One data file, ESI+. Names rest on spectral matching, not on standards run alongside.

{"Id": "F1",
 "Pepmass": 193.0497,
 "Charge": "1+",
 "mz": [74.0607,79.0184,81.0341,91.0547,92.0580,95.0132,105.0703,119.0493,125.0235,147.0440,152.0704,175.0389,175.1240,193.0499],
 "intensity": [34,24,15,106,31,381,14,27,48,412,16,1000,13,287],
 "label": ["","","","C7H7+","","C5H3O2+ (loss of C5H6O2)","","","C6H5O3+ (loss of C4H4O)","C9H7O2+ (loss of CH2O2)","","C10H7O3+ (loss of H2O)","","C10H9O4+ (precursor)"]}
Result: Ion C10H9O4+, likely [M+H]+ of C10H8O4; structure open. Confidence 0.94. Eluted at 531 s.
Ranked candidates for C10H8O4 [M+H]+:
- furan-2-yl-[5-(hydroxymethyl)furan-2-yl]methanone, O=C(c1ccco1)c1ccc(CO)o1: 0.21
- Furoin, O=C(c1ccco1)C(O)c1ccco1: 0.07
- none of these: 0.72

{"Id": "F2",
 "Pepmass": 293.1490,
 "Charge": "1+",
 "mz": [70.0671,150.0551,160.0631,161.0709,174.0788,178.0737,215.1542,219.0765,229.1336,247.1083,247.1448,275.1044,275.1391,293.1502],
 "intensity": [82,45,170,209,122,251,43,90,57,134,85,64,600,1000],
 "label": ["","C8H8NO2+","C9H8N2O+•","C9H9N2O+","C10H10N2O+•","C9H10N2O2+•","C14H19N2+ (loss of CH2O4)","C11H11N2O3+ (loss of C4H10O)","C14H17N2O+ (loss of CH2O2 + H2O)","C13H15N2O3+ (loss of C2H6O)","C14H19N2O2+ (loss of CH2O2)","","C15H19N2O3+ (loss of H2O)","C15H21N2O4+ (precursor)"]}
Result: Tentative composition C15H21N2O4+. Confidence 0.60. Eluted at 487 s.

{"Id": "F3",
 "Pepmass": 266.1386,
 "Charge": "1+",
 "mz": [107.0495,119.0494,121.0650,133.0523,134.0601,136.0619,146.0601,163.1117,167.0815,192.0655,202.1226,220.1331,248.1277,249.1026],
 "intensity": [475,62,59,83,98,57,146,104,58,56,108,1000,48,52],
 "label": ["C7H7O+","C8H7O+","C8H9O+","","C8H8NO+","","C9H8NO+","C11H15O+","","C10H10NO3+ (loss of C4H10O)","C13H16NO+ (loss of CH2O2 + H2O)","C13H18NO2+ (loss of CH2O2)","C14H18NO3+ (loss of H2O)",""]}
Result: Composition C14H20NO4+; not identified further. Class: Organooxygen compounds. Confidence 1.00. Eluted at 487 s.

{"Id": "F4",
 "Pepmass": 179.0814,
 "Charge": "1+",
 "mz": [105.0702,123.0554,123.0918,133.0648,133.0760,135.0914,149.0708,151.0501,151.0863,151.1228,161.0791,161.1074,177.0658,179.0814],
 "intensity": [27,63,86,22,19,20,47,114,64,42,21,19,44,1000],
 "label": ["C8H9+ (loss of CH2N2O2)","C6H7N2O+ (loss of C3H4O)","C7H11N2+ (loss of C2O2)","","C8H9N2+ (loss of CH2O2)","C8H11N2+ (loss of CO2)","C8H9N2O+ (loss of CH2O)","C7H7N2O2+ (loss of C2H4)","C8H11N2O+ (loss of CO)","","","","","C9H11N2O2+ (precursor)"]}
Result: Composition C9H11N2O2+; not identified further. Confidence 0.97. Eluted at 521 s.

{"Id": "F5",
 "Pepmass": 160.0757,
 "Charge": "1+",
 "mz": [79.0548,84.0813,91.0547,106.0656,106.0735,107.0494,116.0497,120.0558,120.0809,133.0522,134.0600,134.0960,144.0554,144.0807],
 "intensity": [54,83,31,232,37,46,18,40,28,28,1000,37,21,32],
 "label": ["C6H7+ (loss of C4H3NO)","","","C7H8N+ (loss of C3H2O)","","C7H7O+ (loss of C3H3N)","","","","","C8H8NO+ (loss of C2H2)","","",""]}
Result: Composition C10H10NO+; not identified further. Confidence 1.00. Eluted at 501 s.

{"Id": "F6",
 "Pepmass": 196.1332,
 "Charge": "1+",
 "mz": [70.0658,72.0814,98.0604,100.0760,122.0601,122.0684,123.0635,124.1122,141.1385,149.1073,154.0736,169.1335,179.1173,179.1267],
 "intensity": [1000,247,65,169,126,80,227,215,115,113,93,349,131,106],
 "label": ["C4H8N+","C4H10N+","C5H8NO+ (loss of C6H10O)","C5H10NO+ (loss of C6H8O)","C7H8NO+ (loss of C4H10O)","","","C8H14N+ (loss of C3H4O2)","","","","","",""]}
Result: Composition C11H18NO2+; not identified further. Confidence 0.94. Eluted at 480 s.

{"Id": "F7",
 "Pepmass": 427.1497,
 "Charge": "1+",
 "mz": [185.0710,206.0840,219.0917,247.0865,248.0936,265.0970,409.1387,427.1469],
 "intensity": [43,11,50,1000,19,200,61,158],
 "label": ["C11H9N2O+","","C15H11N2+","C16H11N2O+","","C16H13N2O2+","","C22H23N2O7+ (precursor)"]}
Result: Composition C22H23N2O7+; not identified further. Confidence 0.92. Eluted at 489 s.

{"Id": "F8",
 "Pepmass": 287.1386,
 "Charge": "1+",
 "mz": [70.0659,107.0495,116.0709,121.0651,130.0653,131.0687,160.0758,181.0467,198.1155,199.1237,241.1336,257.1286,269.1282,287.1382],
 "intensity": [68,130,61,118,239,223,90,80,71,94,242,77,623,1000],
 "label": ["C4H8N+","C7H7O+","C5H10NO2+","C8H9O+","C9H8N+","","C10H10NO+","","C13H14N2+•","C13H15N2+ (loss of C3H4O3)","C15H17N2O+ (loss of CH2O2)","C15H17N2O2+ (loss of CH2O)","C16H17N2O2+ (loss of H2O)","C16H19N2O3+ (precursor)"]}
Result: Ion C16H19N2O3+, likely [M+H]+ of C16H18N2O3; structure open. Confidence 0.84. Eluted at 553 s.
Ranked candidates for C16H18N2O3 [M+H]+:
- OCc1ccc(CNCCc2c[nH]c3ccc(O)cc23)o1: 0.04
- 1-[3-(1H-indol-3-yl)propanoyl]pyrrolidine-2-carboxylic acid, O=C(O)C1CCCN1C(=O)CCc1c[nH]c2ccccc12: 0.04
- CC(=O)C=C(C)NC(Cc1c[nH]c2ccccc12)C(=O)O: 0.03
- none of these: 0.89

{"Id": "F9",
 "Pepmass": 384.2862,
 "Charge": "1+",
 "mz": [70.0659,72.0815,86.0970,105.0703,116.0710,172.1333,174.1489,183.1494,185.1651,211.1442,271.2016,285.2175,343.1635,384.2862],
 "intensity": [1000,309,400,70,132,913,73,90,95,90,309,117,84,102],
 "label": ["C4H8N+","C4H10N+","C5H12N+","C8H9+","C5H10NO2+","C9H18NO2+","C9H20NO2+","C10H19N2O+","C10H21N2O+","C11H19N2O2+","C14H27N2O3+","C15H29N2O3+ (loss of C5H9NO)","","C20H38N3O4+ (precursor)"]}
Result: Ion C20H38N3O4+, likely [M+H]+ of C20H37N3O4; structure open. Class: Carboxylic acids and derivatives. Confidence 0.98. Eluted at 529 s.

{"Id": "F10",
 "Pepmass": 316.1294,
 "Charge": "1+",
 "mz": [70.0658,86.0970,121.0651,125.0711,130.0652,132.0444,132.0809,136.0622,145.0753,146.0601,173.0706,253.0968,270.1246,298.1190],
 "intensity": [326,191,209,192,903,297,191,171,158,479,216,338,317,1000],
 "label": ["C4H8N+","C5H12N+","C8H9O+","C6H9N2O+","C9H8N+","C8H6NO+","C9H10N+","","C9H9N2+","C9H8NO+","C10H9N2O+","C15H13N2O2+ (loss of CH5NO2)","C15H16N3O2+ (loss of CH2O2)","C16H16N3O3+ (loss of H2O)"]}
Result: Ion C16H18N3O4+, likely [M+H]+ of C16H17N3O4; structure open. Confidence 0.89. Eluted at 498 s.
Ranked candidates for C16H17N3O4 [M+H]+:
- Asperochramide D, O=C1NC(CC2(O)C(=O)Nc3ccccc32)C(=O)N2CCCC12: 0.32
- O=C1C2CC3(O)c4cccc(O)c4NC3N2C(=O)C2CCCN12 (in silico): 0.03
- none of these: 0.65

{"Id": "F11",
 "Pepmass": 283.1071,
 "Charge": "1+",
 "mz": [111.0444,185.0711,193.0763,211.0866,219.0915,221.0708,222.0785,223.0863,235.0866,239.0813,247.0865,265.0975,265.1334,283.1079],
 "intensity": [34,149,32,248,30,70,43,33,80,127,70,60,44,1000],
 "label": ["C6H7O2+","C11H9N2O+ (loss of C5H6O2)","C13H9N2+ (loss of C3H6O3)","C13H11N2O+ (loss of C3H4O2)","C15H11N2+ (loss of CH2O2 + H2O)","C14H9N2O+ (loss of C2H6O2)","C14H10N2O+•","C14H11N2O+ (loss of C2H4O2)","C15H11N2O+ (loss of CH4O2)","C14H11N2O2+ (loss of C2H4O)","C16H11N2O+ (loss of 2 H2O)","C16H13N2O2+ (loss of H2O)","","C16H15N2O3+ (precursor)"]}
Result: Composition C16H15N2O3+; not identified further. Confidence 1.00. Eluted at 490 s.

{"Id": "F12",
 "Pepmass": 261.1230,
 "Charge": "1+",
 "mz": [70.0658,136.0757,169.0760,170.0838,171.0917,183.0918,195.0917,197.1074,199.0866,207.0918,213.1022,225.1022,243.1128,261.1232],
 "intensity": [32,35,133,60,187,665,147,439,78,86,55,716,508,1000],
 "label": ["C4H8N+","C8H10NO+","C11H9N2+ (loss of C3H8O3)","","C11H11N2+ (loss of C3H6O3)","C12H11N2+ (loss of C2H6O3)","C13H11N2+ (loss of CH6O3)","C13H13N2+ (loss of CH2O2 + H2O)","C12H11N2O+ (loss of C2H6O2)","C14H11N2+ (loss of 3 H2O)","C13H13N2O+ (loss of CH4O2)","C14H13N2O+ (loss of 2 H2O)","C14H15N2O2+ (loss of H2O)","C14H17N2O3+ (precursor)"]}
Result: Composition C14H17N2O3+; not identified further. Confidence 0.99. Eluted at 527 s.

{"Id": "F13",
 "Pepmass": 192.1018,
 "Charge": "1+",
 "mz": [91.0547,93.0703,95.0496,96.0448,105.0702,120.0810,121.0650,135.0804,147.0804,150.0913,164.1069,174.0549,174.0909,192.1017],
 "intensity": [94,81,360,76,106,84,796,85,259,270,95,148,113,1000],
 "label": ["C7H7+","C7H9+ (loss of C4H5NO2)","C6H7O+ (loss of C5H7NO)","C5H6NO+ (loss of C6H8O)","C8H9+ (loss of C3H5NO2)","C8H10N+ (loss of C3H4O2)","C8H9O+ (loss of C3H5NO)","C9H11O+ (loss of C2H3NO)","C10H11O+ (loss of CH3NO)","C9H12NO+ (loss of C2H2O)","C10H14NO+ (loss of CO)","","C11H12NO+ (loss of H2O)","C11H14NO2+ (precursor)"]}
Result: Composition C11H14NO2+; not identified further. Confidence 0.98. Eluted at 510 s.

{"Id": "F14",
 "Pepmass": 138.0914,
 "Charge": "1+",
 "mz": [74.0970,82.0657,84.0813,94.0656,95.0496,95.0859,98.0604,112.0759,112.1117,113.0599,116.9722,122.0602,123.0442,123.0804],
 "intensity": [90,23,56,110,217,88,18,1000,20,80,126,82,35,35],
 "label": ["","","C5H10N+ (loss of C3H2O)","C6H8N+ (loss of C2H4O)","C6H7O+ (loss of C2H5N)","C7H11+ (loss of HNCO)","","C6H10NO+ (loss of C2H2)","","","","C7H8NO+ (loss of CH4)","",""]}
Result: Composition C8H12NO+; not identified further. Confidence 0.99. Eluted at 501 s.

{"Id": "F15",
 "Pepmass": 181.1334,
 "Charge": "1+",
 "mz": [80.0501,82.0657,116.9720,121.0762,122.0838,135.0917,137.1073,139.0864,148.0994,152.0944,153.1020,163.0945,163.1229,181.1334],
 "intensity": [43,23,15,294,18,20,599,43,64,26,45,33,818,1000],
 "label": ["C5H6N+","","","C7H9N2+ (loss of C3H8O)","","","C8H13N2+ (loss of C2H4O)","C7H11N2O+ (loss of C3H6)","","","C8H13N2O+ (loss of C2H4)","","C10H15N2+ (loss of H2O)","C10H17N2O+ (precursor)"]}
Result: Ion C10H17N2O+, likely [M+H]+ of C10H16N2O; structure open. Confidence 0.86. Eluted at 524 s.

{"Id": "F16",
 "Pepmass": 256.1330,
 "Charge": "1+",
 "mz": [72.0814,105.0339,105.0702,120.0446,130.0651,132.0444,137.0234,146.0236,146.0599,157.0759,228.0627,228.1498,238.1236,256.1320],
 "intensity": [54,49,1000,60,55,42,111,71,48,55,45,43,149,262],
 "label": ["C4H10N+","C7H5O+","C8H9+","C7H6NO+","C9H8N+","C8H6NO+","","","C9H8NO+","","","","C16H16NO+ (loss of H2O)","C16H18NO2+ (precursor)"]}
Result: Ion C16H18NO2+, likely [M+H]+ of C16H17NO2; structure open. Confidence 0.84. Eluted at 494 s.

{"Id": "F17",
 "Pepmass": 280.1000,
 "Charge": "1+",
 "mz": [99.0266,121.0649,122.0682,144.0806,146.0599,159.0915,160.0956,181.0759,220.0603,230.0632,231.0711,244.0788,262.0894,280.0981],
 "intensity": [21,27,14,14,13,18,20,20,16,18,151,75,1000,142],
 "label": ["","","","","","","","","","","C13H13NOS+•","C14H14NOS+ (loss of 2 H2O)","C14H16NO2S+ (loss of H2O)","C14H18NO3S+ (precursor)"]}
Result: Tentative composition C14H18NO3S+. Confidence 0.61. Eluted at 504 s.

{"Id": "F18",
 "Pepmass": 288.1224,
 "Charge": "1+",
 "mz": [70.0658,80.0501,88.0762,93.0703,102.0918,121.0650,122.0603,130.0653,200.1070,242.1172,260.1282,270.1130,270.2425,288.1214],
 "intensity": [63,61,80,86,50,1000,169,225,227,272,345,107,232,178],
 "label": ["C4H8N+","C5H6N+","C4H10NO+","C7H9+","C5H12NO+","C8H9O+","C7H8NO+","C9H8N+","C13H14NO+ (loss of C3H4O3)","C15H16NO2+ (loss of CH2O2)","C15H18NO3+ (loss of CO)","C16H16NO3+ (loss of H2O)","","C16H18NO4+ (precursor)"]}
Result: Ion C16H18NO4+, likely [M+H]+ of C16H17NO4; structure open. Confidence 0.72. Eluted at 508 s.

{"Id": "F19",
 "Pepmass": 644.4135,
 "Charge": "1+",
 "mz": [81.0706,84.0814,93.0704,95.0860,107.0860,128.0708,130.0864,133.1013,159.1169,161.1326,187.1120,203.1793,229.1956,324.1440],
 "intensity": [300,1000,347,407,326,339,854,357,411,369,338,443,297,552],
 "label": ["C6H9+","C5H10N+","C7H9+","C7H11+","C8H11+","C6H10NO2+","C6H12NO2+","C10H13+","C12H15+","C12H17+","C13H15O+","C15H23+","C17H25+","C16H22NO6+"]}
Result: Composition C37H58NO8+; not identified further. Confidence 0.98. Eluted at 549 s.

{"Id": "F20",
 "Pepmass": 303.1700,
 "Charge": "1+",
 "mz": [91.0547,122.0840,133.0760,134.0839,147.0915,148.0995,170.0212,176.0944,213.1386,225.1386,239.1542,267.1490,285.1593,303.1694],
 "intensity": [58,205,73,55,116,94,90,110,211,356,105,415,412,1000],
 "label": ["C7H7+","C7H10N2+•","C8H9N2+","C8H10N2+•","C9H11N2+","C9H12N2+•","","C10H12N2O+•","C14H17N2+ (loss of C3H6O3)","C15H17N2+ (loss of C2H6O3)","C16H19N2+ (loss of CH2O2 + H2O)","C17H19N2O+ (loss of 2 H2O)","C17H21N2O2+ (loss of H2O)","C17H23N2O3+ (precursor)"]}
Result: Ion C17H23N2O3+, likely [M+H]+ of C17H22N2O3; structure open. Confidence 0.97. Eluted at 550 s.

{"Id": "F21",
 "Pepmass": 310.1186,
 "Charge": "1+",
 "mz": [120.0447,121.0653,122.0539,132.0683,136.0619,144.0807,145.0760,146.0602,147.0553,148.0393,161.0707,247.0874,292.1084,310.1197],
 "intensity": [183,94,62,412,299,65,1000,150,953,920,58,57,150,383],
 "label": ["C7H6NO+","C8H9O+","","C8H8N2+•","","C10H10N+","C9H9N2+","C9H8NO+","C8H7N2O+","C8H6NO2+","C9H9N2O+","C16H11N2O+ (loss of CH5NO2)","C17H14N3O2+ (loss of H2O)","C17H16N3O3+ (precursor)"]}
Result: Ion C17H16N3O3+, likely [M+H]+ of C17H15N3O3; structure open. Confidence 0.92. Eluted at 483 s.
Ranked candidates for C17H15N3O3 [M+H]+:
- Isonanangelenin B, Nc1ccccc1C(=O)CC1NC(=O)c2ccccc2NC1=O: 0.17
- Nanangelenin B, Nc1ccccc1C(=O)NC1CC(=O)c2ccccc2NC1=O: 0.05
- none of these: 0.78

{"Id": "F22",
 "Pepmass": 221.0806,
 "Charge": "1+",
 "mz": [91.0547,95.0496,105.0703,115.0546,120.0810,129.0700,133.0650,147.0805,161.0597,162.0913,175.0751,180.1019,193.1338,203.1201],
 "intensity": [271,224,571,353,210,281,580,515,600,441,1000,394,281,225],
 "label": ["C7H7+","C6H7O+","C8H9+","C9H7+","","C10H9+ (loss of C2H4O4)","C9H9O+ (loss of C3H4O3)","C10H11O+ (loss of C2H2O3)","C10H9O2+ (loss of C2H4O2)","","C11H11O2+ (loss of CH2O2)","","",""]}
Result: The ion is best explained as C12H13O4+. Eluted at 535 s.

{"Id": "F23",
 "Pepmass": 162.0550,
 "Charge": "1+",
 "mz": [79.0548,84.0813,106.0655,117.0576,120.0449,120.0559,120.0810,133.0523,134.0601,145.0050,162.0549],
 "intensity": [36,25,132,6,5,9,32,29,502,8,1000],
 "label": ["C6H7+ (loss of C3HNO2)","","C7H8N+ (loss of C2O2)","","","","","","C8H8NO+ (loss of CO)","","C9H8NO2+ (precursor)"]}
Result: Composition C9H8NO2+; not identified further. Confidence 1.00. Eluted at 493 s.

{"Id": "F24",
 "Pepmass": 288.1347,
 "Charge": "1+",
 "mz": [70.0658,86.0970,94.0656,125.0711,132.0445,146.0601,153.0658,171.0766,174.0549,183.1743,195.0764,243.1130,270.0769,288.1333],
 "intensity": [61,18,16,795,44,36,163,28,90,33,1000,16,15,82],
 "label": ["C4H8N+","","","C6H9N2O+","C8H6NO+","","C7H9N2O2+","","C10H8NO2+","","C9H11N2O3+ (loss of C6H7N)","","","C15H18N3O3+ (precursor)"]}
Result: Composition C15H18N3O3+; not identified further. Confidence 1.00. Eluted at 529 s.

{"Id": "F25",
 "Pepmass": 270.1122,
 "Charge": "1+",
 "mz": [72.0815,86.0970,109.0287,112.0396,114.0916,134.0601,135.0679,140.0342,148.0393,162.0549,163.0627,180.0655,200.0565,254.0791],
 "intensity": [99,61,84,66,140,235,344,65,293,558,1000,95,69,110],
 "label": ["C4H10N+","","C6H5O2+","C5H6NO2+","","C8H8NO+","C8H9NO+•","C6H6NO3+","C8H6NO2+","C9H8NO2+","C9H9NO2+•","C9H10NO3+ (loss of C7H6)","",""]}
Result: Composition C16H16NO3+; not identified further. Confidence 0.93. Eluted at 490 s.

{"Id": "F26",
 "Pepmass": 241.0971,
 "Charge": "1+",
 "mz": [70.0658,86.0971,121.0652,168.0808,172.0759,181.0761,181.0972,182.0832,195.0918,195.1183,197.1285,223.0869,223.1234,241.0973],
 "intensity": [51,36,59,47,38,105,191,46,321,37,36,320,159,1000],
 "label": ["C4H8N+","","C8H9O+","C12H10N+ (loss of C2H3NO2)","C11H10NO+ (loss of C3H3NO)","C12H9N2+ (loss of C2H4O2)","","C12H10N2+•","C13H11N2+ (loss of CH2O2)","","","C14H11N2O+ (loss of H2O)","","C14H13N2O2+ (precursor)"]}
Result: Ion C14H13N2O2+, likely [M+H]+ of C14H12N2O2; structure open. Confidence 0.84. Eluted at 491 s.

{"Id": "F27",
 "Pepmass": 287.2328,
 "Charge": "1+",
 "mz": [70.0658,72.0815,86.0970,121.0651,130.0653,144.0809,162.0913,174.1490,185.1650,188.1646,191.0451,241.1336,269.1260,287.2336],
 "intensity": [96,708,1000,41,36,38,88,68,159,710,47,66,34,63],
 "label": ["C4H8N+","C4H10N+","C5H12N+","C8H9O+","","","","C9H20NO2+","C10H21N2O+","C10H22NO2+ (loss of C5H9NO)","","","","C15H31N2O3+ (precursor)"]}
Result: Ion C15H31N2O3+, likely [M+H]+ of C15H30N2O3; structure open. Class: Carboxylic acids and derivatives. Confidence 0.96. Eluted at 528 s.

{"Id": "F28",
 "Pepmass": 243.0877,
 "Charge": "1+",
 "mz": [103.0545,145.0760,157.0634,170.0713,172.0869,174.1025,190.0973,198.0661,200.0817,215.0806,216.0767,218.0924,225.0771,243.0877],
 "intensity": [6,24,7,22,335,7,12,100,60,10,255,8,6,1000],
 "label": ["C8H7+","C9H9N2+ (loss of C3H2N2O2)","","C10H8N3+ (loss of C2H3NO2)","C10H10N3+ (loss of C2HNO2)","","","C11H8N3O+ (loss of CH3NO)","C11H10N3O+ (loss of HNCO)","","C11H10N3O2+ (loss of HCN)","","","C12H11N4O2+ (precursor)"]}
Result: Neutral formula C12H10N4O2 ([M+H]+); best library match lumichrome, SMILES Cc1cc2nc3[nH]c(=O)[nH]c(=O)c3nc2cc1C. No standard was run, so an isomer is possible. Compound class: Pteridines and derivatives. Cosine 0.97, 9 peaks. Eluted at 547 s.

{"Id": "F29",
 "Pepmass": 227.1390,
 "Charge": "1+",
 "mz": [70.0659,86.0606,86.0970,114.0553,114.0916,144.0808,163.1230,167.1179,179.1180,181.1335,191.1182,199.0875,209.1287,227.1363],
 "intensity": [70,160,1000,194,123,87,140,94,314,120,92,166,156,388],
 "label": ["C4H8N+","C4H8NO+","C5H12N+","C5H8NO2+","C6H12NO+","C10H10N+ (loss of CH9NO3)","C10H15N2+ (loss of CH2O2 + H2O)","C9H15N2O+ (loss of C2H4O2)","C10H15N2O+ (loss of CH4O2)","C10H17N2O+ (loss of CH2O2)","C11H15N2O+ (loss of 2 H2O)","","C11H17N2O2+ (loss of H2O)",""]}
Result: Ion C11H19N2O3+, likely [M+H]+ of C11H18N2O3; structure open. Class: Carboxylic acids and derivatives. Confidence 0.91. Eluted at 512 s.
Ranked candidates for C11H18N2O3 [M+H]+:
- CC(C)CC1NC(=O)C2C(O)CCN2C1=O: 0.07
- cyclo(L-Leu-L-4-Hyp), CC(C)CC1NC(=O)C2CC(O)CN2C1=O: 0.06
- CC(C)CC1N=C(O)C2CCC(O)N2C1=O: 0.04
- none of these: 0.83

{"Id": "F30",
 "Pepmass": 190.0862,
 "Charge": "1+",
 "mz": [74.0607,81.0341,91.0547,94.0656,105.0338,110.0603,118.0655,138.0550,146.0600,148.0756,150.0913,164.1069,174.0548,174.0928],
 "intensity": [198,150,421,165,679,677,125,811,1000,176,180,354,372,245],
 "label": ["C3H8NO+","C5H5O+","C7H7+ (loss of C4H5NO2)","C6H8N+ (loss of C5H4O2)","C7H5O+ (loss of C4H7NO)","C6H8NO+ (loss of C5H4O)","C8H8N+ (loss of C3H4O2)","C7H8NO2+ (loss of C4H4)","C9H8NO+ (loss of C2H4O)","C9H10NO+ (loss of C2H2O)","","","C10H8NO2+ (loss of CH4)",""]}
Result: Composition C11H12NO2+; not identified further. Confidence 0.97. Eluted at 534 s.

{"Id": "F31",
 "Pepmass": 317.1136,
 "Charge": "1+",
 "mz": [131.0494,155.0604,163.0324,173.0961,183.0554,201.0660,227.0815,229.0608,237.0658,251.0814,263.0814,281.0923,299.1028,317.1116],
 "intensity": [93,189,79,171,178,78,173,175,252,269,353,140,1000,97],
 "label": ["C9H7O+","C10H7N2+","","C12H13O+","C11H7N2O+","C11H9N2O2+","C13H11N2O2+ (loss of C3H6O3)","C12H9N2O3+ (loss of C4H8O2)","C14H9N2O2+ (loss of C2H8O3)","C15H11N2O2+ (loss of CH6O3)","C16H11N2O2+ (loss of 3 H2O)","C16H13N2O3+ (loss of 2 H2O)","C16H15N2O4+ (loss of H2O)","C16H17N2O5+ (precursor)"]}
Result: Ion C16H17N2O5+, likely [M+H]+ of C16H16N2O5; structure open. Confidence 0.85. Eluted at 538 s.

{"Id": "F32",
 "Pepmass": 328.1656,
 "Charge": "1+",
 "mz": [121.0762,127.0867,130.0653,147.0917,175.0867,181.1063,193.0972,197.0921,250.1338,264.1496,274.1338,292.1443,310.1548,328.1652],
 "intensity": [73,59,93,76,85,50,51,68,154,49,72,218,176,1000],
 "label": ["C7H9N2+","C6H11N2O+","C9H8N+","C9H11N2+","C10H11N2O+","","C10H13N2O2+","C9H13N2O3+","C16H16N3+ (loss of C2H6O3)","C17H18N3+ (loss of CH2O2 + H2O)","C18H16N3+ (loss of 3 H2O)","C18H18N3O+ (loss of 2 H2O)","C18H20N3O2+ (loss of H2O)","C18H22N3O3+ (precursor)"]}
Result: Ion C18H22N3O3+, likely [M+H]+ of C18H21N3O3; structure open. Confidence 0.85. Eluted at 541 s.

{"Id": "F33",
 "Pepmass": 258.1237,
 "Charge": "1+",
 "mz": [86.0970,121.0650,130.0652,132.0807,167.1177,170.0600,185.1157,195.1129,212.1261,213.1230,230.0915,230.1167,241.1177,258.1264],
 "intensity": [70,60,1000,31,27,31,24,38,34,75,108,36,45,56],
 "label": ["","C8H9O+","C9H8N+","","","","","","","","","","","C14H16N3O2+ (precursor)"]}
Result: Ion C14H16N3O2+, likely [M+H]+ of C14H15N3O2; structure open. Class: Carboxylic acids and derivatives. Confidence 0.95. Eluted at 510 s.
Ranked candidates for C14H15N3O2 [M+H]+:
- Indolemycin, CN=C1N=C(O)C(C(C)c2c[nH]c3ccccc23)O1: 0.24
- none of these: 0.76

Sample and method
Acquired on: Q Exactive
Extract: methanol
Run type: medium control
Medium: YMS
Dataset: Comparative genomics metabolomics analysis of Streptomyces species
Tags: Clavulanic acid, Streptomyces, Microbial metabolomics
